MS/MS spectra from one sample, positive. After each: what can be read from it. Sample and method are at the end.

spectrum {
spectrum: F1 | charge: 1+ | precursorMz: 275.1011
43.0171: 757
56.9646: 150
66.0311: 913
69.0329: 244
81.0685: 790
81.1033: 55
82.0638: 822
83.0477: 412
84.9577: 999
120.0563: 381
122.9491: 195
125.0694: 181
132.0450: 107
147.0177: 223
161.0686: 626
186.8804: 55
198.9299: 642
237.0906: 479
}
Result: Not annotated. tR 273 s.

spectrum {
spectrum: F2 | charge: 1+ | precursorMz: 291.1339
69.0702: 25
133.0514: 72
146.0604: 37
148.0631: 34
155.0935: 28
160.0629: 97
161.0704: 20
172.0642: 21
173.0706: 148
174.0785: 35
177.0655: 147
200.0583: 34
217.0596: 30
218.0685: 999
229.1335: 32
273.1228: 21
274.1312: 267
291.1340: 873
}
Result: C15H19N2O4+; most likely C15H18N2O4 as [M+H]+. No structure assigned. Class: Carboxylic acids and derivatives. tR 276 s.
Peak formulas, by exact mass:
m/z 173.0706 C10H9N2O+
m/z 177.0655 C9H9N2O2+
m/z 218.0685 C11H10N2O3+•
m/z 274.1312 C15H18N2O3+•
m/z 291.1340 C15H19N2O4+ precursor

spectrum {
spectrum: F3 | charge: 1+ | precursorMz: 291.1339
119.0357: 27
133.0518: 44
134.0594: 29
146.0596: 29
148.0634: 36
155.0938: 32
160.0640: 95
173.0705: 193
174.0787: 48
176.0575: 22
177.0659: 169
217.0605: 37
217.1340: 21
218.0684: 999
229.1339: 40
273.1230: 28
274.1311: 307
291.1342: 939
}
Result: C15H19N2O4+; most likely C15H18N2O4 as [M+H]+. No structure assigned. Class: Carboxylic acids and derivatives. tR 277 s.
Peak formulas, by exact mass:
m/z 173.0705 C10H9N2O+
m/z 177.0659 C9H9N2O2+
m/z 218.0684 C11H10N2O3+•
m/z 229.1339 C14H17N2O+
m/z 274.1311 C15H18N2O3+•
m/z 291.1342 C15H19N2O4+ precursor

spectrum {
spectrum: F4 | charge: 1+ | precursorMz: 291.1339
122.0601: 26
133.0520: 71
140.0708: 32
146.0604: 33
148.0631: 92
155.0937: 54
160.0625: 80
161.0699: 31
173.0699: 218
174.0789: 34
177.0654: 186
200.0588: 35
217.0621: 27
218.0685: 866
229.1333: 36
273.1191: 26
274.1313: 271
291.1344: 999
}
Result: C15H19N2O4+; most likely C15H18N2O4 as [M+H]+. No structure assigned. tR 280 s.
Peak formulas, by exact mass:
m/z 148.0631 C8H8N2O+•
m/z 173.0699 C10H9N2O+
m/z 177.0654 C9H9N2O2+
m/z 218.0685 C11H10N2O3+•
m/z 229.1333 C14H17N2O+
m/z 274.1313 C15H18N2O3+•
m/z 291.1344 C15H19N2O4+ precursor

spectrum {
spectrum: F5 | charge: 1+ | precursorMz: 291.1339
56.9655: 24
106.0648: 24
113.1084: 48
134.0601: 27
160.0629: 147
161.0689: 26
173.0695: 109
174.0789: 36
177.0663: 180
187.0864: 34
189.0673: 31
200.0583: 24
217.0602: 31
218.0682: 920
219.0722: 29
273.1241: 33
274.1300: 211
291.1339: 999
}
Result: C15H19N2O4+; most likely C15H18N2O4 as [M+H]+. No structure assigned. tR 281 s.
Peak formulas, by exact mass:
m/z 160.0629 C9H8N2O+•
m/z 173.0695 C10H9N2O+
m/z 177.0663 C9H9N2O2+
m/z 218.0682 C11H10N2O3+•
m/z 274.1300 C15H18N2O3+•
m/z 291.1339 C15H19N2O4+ precursor

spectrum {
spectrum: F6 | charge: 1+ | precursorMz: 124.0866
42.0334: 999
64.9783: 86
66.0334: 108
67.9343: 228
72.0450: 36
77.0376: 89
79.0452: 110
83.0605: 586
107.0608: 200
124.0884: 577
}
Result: No confident match or formula. tR 286 s.

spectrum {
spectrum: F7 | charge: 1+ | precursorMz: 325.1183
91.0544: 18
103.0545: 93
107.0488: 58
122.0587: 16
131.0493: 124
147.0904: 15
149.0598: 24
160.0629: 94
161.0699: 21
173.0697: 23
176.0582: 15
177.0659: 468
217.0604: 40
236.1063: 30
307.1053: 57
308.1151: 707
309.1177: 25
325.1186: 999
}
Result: Tentative composition C18H17N2O4+. tR 296 s.
Peak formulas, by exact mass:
m/z 103.0545 C8H7+
m/z 107.0488 C7H7O+
m/z 131.0493 C9H7O+
m/z 160.0629 C9H8N2O+•
m/z 177.0659 C9H9N2O2+
m/z 217.0604 C11H9N2O3+
m/z 236.1063 C16H14NO+
m/z 307.1053 C18H15N2O3+
m/z 308.1151 C18H16N2O3+•
m/z 325.1186 C18H17N2O4+ precursor

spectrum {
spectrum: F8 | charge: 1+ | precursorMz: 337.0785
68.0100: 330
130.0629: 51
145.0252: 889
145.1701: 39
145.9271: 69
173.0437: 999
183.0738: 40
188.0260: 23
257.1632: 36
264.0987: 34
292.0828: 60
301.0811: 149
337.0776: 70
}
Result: Not annotated. tR 305 s.

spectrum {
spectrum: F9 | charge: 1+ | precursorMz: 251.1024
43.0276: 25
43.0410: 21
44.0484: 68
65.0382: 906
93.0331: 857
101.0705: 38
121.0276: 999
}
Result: Tentative composition C12H15N2O4+. tR 315 s.
Peak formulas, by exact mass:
m/z 44.0484 C2H6N+
m/z 65.0382 C5H5+
m/z 93.0331 C6H5O+
m/z 121.0276 C7H5O2+

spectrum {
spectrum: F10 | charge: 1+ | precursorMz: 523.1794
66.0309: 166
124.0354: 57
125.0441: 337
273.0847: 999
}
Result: No annotation. tR 315 s.

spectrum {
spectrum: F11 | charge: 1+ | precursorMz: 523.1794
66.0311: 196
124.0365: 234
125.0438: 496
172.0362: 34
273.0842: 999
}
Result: Unassigned. tR 316 s.

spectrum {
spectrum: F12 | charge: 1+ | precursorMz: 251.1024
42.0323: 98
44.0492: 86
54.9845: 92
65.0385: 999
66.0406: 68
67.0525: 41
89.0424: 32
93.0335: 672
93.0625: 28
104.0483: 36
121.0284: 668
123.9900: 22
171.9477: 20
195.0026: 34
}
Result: Tentative composition C12H15N2O4+. tR 320 s.
Peak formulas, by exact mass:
m/z 44.0492 C2H6N+
m/z 65.0385 C5H5+
m/z 93.0335 C6H5O+
m/z 121.0284 C7H5O2+

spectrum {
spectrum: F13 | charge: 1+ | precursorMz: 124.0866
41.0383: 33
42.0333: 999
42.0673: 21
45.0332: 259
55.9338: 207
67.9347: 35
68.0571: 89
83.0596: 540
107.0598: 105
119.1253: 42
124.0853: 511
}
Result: Ion formula C6H10N3+; adduct and structure open. tR 325 s.
Peak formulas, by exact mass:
m/z 42.0333 C2H4N+
m/z 83.0596 C4H7N2+
m/z 107.0598 C6H7N2+
m/z 124.0853 C6H10N3+ precursor

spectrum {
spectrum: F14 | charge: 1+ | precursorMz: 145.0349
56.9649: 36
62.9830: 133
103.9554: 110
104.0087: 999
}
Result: Unassigned. tR 343 s.

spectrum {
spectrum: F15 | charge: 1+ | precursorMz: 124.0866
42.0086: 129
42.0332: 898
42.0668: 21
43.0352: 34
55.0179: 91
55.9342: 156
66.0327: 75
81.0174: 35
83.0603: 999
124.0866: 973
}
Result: Ion formula C6H10N3+; adduct and structure open. tR 343 s.
Peak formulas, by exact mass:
m/z 42.0332 C2H4N+
m/z 66.0327 C4H4N+
m/z 83.0603 C4H7N2+
m/z 124.0866 C6H10N3+ precursor

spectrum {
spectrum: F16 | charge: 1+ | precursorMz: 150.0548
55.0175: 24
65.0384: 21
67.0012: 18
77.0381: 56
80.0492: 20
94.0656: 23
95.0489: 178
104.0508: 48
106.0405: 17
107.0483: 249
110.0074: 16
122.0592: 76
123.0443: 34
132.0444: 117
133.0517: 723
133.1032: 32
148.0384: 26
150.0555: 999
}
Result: Ion formula C8H8NO2+; adduct and structure open. tR 343 s.
Peak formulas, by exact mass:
m/z 77.0381 C6H5+
m/z 95.0489 C6H7O+
m/z 107.0483 C7H7O+
m/z 122.0592 C7H8NO+
m/z 123.0443 C7H7O2+
m/z 132.0444 C8H6NO+
m/z 133.0517 C8H7NO+•
m/z 150.0555 C8H8NO2+ precursor

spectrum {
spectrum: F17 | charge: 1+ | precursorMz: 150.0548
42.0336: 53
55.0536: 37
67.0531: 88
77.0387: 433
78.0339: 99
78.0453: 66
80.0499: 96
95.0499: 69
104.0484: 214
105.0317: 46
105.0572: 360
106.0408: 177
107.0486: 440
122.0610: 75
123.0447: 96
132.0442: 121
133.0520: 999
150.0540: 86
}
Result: C8H8NO2+; most likely C8H7NO2 as [M+H]+. No structure assigned. tR 344 s.
Peak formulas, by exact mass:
m/z 42.0336 C2H4N+
m/z 67.0531 C5H7+
m/z 77.0387 C6H5+
m/z 78.0339 C5H4N+
m/z 80.0499 C5H6N+
m/z 95.0499 C6H7O+
m/z 104.0484 C7H6N+
m/z 105.0572 C7H7N+•
m/z 106.0408 C7H6O+•
m/z 107.0486 C7H7O+
m/z 123.0447 C7H7O2+
m/z 132.0442 C8H6NO+
m/z 133.0520 C8H7NO+•
m/z 150.0540 C8H8NO2+ precursor

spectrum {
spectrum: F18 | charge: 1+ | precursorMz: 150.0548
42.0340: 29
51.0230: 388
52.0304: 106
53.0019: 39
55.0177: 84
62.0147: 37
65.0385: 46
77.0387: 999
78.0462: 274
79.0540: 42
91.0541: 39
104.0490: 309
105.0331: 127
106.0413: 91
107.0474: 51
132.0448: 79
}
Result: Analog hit: 3-methyl-2-oxindole | CC1C(O)=Nc2ccccc21 | [M+H]+ | delta +1.9793 | +O -CH2. So [M+H]+ of C8H7NO2. The formula is firmer than the structure. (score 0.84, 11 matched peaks). tR 344 s.
Peak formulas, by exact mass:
m/z 42.0340 C2H4N+
m/z 51.0230 C4H3+
m/z 53.0019 C3HO+
m/z 65.0385 C5H5+
m/z 77.0387 C6H5+
m/z 78.0462 C6H6+•
m/z 79.0540 C6H7+
m/z 91.0541 C7H7+
m/z 104.0490 C7H6N+
m/z 105.0331 C7H5O+
m/z 132.0448 C8H6NO+

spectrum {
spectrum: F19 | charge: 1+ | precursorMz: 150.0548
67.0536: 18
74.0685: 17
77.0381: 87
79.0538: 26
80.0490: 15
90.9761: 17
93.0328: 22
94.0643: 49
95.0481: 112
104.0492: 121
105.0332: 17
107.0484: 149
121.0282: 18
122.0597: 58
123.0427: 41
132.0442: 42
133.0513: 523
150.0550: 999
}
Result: C8H8NO2+; most likely C8H7NO2 as [M+H]+. No structure assigned. tR 345 s.
Peak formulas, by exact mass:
m/z 77.0381 C6H5+
m/z 79.0538 C6H7+
m/z 93.0328 C6H5O+
m/z 94.0643 C6H8N+
m/z 95.0481 C6H7O+
m/z 104.0492 C7H6N+
m/z 107.0484 C7H7O+
m/z 122.0597 C7H8NO+
m/z 132.0442 C8H6NO+
m/z 133.0513 C8H7NO+•
m/z 150.0550 C8H8NO2+ precursor

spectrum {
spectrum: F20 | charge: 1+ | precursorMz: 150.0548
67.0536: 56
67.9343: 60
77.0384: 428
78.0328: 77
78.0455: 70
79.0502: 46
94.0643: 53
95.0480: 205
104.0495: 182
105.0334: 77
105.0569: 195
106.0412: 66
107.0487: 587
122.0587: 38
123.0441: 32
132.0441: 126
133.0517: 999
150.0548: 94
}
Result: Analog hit: Jineol | Oc1cnc2c(O)cccc2c1 | [M+H]+ | delta -12.0000 | -C. Formula C8H7NO2, [M+H]+. Treat the relationship as a lead only. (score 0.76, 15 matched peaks). tR 345 s.
Peak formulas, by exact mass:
m/z 67.0536 C5H7+
m/z 77.0384 C6H5+
m/z 78.0328 C5H4N+
m/z 94.0643 C6H8N+
m/z 95.0480 C6H7O+
m/z 104.0495 C7H6N+
m/z 105.0334 C7H5O+
m/z 105.0569 C7H7N+•
m/z 107.0487 C7H7O+
m/z 132.0441 C8H6NO+
m/z 133.0517 C8H7NO+•
m/z 150.0548 C8H8NO2+ precursor

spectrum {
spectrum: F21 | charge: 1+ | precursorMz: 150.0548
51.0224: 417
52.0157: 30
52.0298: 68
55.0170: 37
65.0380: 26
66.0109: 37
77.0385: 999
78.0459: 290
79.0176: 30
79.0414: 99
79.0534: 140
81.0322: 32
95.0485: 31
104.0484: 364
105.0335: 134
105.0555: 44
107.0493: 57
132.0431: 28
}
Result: Level 3: related to the [M+H]+ ion of 3-methyl-2-oxindole, CC1C(O)=Nc2ccccc21, with +O -CH2 (+1.9793 Da). Ion C8H8NO2+, neutral C8H7NO2. The formula is firmer than the structure. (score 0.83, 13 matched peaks). tR 345 s.
Peak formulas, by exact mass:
m/z 51.0224 C4H3+
m/z 65.0380 C5H5+
m/z 77.0385 C6H5+
m/z 78.0459 C6H6+•
m/z 79.0176 C5H3O+
m/z 79.0534 C6H7+
m/z 104.0484 C7H6N+
m/z 105.0335 C7H5O+
m/z 132.0431 C8H6NO+

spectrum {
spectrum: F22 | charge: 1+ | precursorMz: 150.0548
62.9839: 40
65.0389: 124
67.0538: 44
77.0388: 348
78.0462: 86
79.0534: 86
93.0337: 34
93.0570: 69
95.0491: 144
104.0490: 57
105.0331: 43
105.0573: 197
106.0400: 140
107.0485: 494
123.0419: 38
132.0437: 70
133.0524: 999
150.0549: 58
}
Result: Ion formula C8H8NO2+; adduct and structure open. tR 346 s.
Peak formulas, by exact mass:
m/z 65.0389 C5H5+
m/z 67.0538 C5H7+
m/z 77.0388 C6H5+
m/z 79.0534 C6H7+
m/z 95.0491 C6H7O+
m/z 104.0490 C7H6N+
m/z 105.0331 C7H5O+
m/z 105.0573 C7H7N+•
m/z 107.0485 C7H7O+
m/z 132.0437 C8H6NO+
m/z 133.0524 C8H7NO+•
m/z 150.0549 C8H8NO2+ precursor

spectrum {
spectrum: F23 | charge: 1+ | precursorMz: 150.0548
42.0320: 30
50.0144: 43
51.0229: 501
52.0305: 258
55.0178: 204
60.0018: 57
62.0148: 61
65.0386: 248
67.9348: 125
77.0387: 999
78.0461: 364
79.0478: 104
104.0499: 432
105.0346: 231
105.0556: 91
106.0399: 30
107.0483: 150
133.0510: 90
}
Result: Ion formula C8H8NO2+; adduct and structure open. tR 347 s.
Peak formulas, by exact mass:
m/z 51.0229 C4H3+
m/z 55.0178 C3H3O+
m/z 65.0386 C5H5+
m/z 77.0387 C6H5+
m/z 78.0461 C6H6+•
m/z 104.0499 C7H6N+
m/z 107.0483 C7H7O+

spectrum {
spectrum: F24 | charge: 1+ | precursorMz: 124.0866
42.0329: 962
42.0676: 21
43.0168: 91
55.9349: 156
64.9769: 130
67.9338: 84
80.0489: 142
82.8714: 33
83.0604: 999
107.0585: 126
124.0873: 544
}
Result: Ion formula C6H10N3+; adduct and structure open. tR 348 s.
Peak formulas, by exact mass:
m/z 42.0329 C2H4N+
m/z 80.0489 C5H6N+
m/z 83.0604 C4H7N2+
m/z 124.0873 C6H10N3+ precursor

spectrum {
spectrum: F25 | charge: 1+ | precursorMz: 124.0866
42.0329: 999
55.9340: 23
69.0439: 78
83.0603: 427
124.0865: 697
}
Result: Ion formula C6H10N3+; adduct and structure open. tR 351 s.
Peak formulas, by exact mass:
m/z 42.0329 C2H4N+
m/z 69.0439 C3H5N2+
m/z 83.0603 C4H7N2+
m/z 124.0865 C6H10N3+ precursor

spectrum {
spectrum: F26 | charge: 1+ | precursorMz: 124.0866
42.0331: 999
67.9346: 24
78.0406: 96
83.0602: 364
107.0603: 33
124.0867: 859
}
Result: Ion formula C6H10N3+; adduct and structure open. tR 355 s.
Peak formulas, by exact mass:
m/z 42.0331 C2H4N+
m/z 83.0602 C4H7N2+
m/z 124.0867 C6H10N3+ precursor

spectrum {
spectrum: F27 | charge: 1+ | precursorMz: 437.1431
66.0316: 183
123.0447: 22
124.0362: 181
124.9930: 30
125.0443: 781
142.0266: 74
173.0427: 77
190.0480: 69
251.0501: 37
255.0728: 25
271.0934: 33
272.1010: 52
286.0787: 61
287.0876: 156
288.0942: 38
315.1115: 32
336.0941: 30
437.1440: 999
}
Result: No annotation. tR 357 s.

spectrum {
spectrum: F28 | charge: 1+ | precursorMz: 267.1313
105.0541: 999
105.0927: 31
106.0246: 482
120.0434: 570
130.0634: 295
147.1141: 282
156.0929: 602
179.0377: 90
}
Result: No confident match or formula. tR 358 s.

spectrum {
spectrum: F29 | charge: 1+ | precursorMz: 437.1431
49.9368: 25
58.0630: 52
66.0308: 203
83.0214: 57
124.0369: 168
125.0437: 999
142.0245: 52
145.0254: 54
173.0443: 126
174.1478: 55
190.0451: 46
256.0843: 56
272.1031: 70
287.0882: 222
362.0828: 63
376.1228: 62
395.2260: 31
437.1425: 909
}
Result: Not annotated. tR 359 s.

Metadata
Organism: Aspergillus section Flavi
MS platform: Agilent Quadrupole Time-of-Flight LC/MS
Medium: Czapek yeast agar (CYA)
Extract: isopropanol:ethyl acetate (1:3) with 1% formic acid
Material: agar culture plugs
Time: 7 days
Project: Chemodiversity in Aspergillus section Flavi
